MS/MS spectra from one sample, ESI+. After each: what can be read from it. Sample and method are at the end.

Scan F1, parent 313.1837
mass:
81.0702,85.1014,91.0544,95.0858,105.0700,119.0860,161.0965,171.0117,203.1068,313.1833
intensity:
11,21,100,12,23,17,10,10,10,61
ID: Likely formula C17H28O3S ([M+H]+, ion C17H29O3S+). (p = 0.98). RT 0.1 min.
Peak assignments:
- 313.1833 precursor
- 171.0117 C7H7O3S+
- 161.0965 C11H13O+
- 119.0860 C9H11+
- 105.0700 C8H9+
- 95.0858 C7H11+
- 91.0544 C7H7+
- 85.1014 C6H13+
- 81.0702 C6H9+

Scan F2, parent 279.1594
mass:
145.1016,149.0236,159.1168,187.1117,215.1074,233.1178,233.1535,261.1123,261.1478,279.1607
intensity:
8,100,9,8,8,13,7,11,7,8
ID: Likely formula C16H22O4 ([M+H]+, ion C16H23O4+). Likely class: Benzene and substituted derivatives. (p = 1.00). RT 0.0 min.
Ranked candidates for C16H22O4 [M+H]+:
- Dibutyl phthalate, CCCCOC(=O)c1ccccc1C(=O)OCCCC (30%)
- Diisobutyl phthalate, CC(C)COC(=O)c1ccccc1C(=O)OCC(C)C (7%)
- MEHP, CCCCC(CC)COC(=O)c1ccccc1C(=O)O (7%)
- Octyl hydrogen phthalate, CCCCCCCCOC(=O)c1ccccc1C(=O)O (5%)
- something else (51%)
Peak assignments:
- 279.1607 precursor
- 233.1535 C15H21O2+ (loss of CH2O2)
- 233.1178 C14H17O3+ (loss of C2H6O)
- 215.1074 C14H15O2+ (loss of C2H8O2)
- 187.1117 C13H15O+ (loss of C3H8O3)
- 159.1168 C12H15+
- 149.0236 C8H5O3+
- 145.1016 C11H13+

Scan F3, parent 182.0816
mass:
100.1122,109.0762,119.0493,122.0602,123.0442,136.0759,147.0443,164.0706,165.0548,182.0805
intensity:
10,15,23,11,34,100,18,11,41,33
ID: Formula C9H11NO3, ion [M+H]+. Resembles Tyrosine (O=C(O)C(N)Cc1ccc(O)cc1) but not peak for peak; possibly an isomer. (Organic acids and derivatives > Carboxylic acids and derivatives). RT 0.9 min.
Peak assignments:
- 182.0805 precursor
- 165.0548 C9H9O3+ (loss of NH3)
- 147.0443 C9H7O2+ (loss of H2O + NH3)
- 136.0759 C8H10NO+ (loss of CH2O2)
- 123.0442 C7H7O2+ (loss of C2H5NO)
- 119.0493 C8H7O+ (loss of CH5NO2)

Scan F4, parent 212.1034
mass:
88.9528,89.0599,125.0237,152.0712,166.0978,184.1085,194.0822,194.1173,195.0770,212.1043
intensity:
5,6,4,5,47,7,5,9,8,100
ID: Likely formula C9H13N3O3 ([M+H]+, ion C9H14N3O3+). (p = 0.83). RT 1.0 min.
Peak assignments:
- 212.1043 precursor
- 195.0770 C9H11N2O3+ (loss of NH3)
- 184.1085 C8H14N3O2+ (loss of CO)
- 166.0978 C8H12N3O+ (loss of CH2O2)
- 152.0712 C8H10NO2+ (loss of CH4N2O)
- 125.0237 C6H5O3+ (loss of C3H9N3)
- 89.0599 C4H9O2+

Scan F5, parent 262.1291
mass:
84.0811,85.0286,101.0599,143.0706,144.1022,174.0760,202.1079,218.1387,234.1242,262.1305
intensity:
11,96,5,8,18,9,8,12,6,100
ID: Lipid: CAR 4:1;O2 (C11H19NO6, [M+H]+). RT 1.0 min.
Peak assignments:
- 262.1305 precursor
- 218.1387 C10H20NO4+ (loss of CO2)
- 202.1079 C9H16NO4+ (loss of C2H4O2)
- 174.0760 C7H12NO4+ (loss of C4H8O2)
- 144.1022 C7H14NO2+
- 143.0706 C7H11O3+
- 101.0599 C5H9O2+
- 85.0286 C4H5O2+
- 84.0811 C5H10N+

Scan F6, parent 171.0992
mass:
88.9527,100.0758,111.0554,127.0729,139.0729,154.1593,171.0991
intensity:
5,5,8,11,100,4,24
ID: Likely formula C5H10N6O ([M+H]+, ion C5H11N6O+). Likely class: Triazines. (p = 0.97). RT 0.9 min.
Ranked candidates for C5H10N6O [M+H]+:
- 2-N-(methoxymethyl)-1,3,5-triazine-2,4,6-triamine, COCNc1nc(N)nc(N)n1 (46%)
- something else (54%)

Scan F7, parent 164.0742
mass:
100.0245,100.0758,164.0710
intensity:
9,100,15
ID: The ion is C6H14NO2S+. (p = 1.00). RT 1.0 min.
Peak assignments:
- 100.0758 C5H10NO+ (loss of CH4OS)

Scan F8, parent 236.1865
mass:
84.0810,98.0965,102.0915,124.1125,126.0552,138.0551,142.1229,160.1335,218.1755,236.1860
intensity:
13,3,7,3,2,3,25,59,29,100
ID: Likely formula C11H25NO4 ([M+H]+, ion C11H26NO4+). (p = 0.98). RT 0.7 min.
Peak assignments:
- 236.1860 precursor
- 218.1755 C11H24NO3+ (loss of H2O)
- 160.1335 C8H18NO2+ (loss of C3H8O2)
- 142.1229 C8H16NO+ (loss of C3H10O3)
- 124.1125 C8H14N+
- 102.0915 C5H12NO+
- 98.0965 C6H12N+
- 84.0810 C5H10N+

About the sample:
Source given for the study: environmental samples
MS platform: Q Exactive
Sample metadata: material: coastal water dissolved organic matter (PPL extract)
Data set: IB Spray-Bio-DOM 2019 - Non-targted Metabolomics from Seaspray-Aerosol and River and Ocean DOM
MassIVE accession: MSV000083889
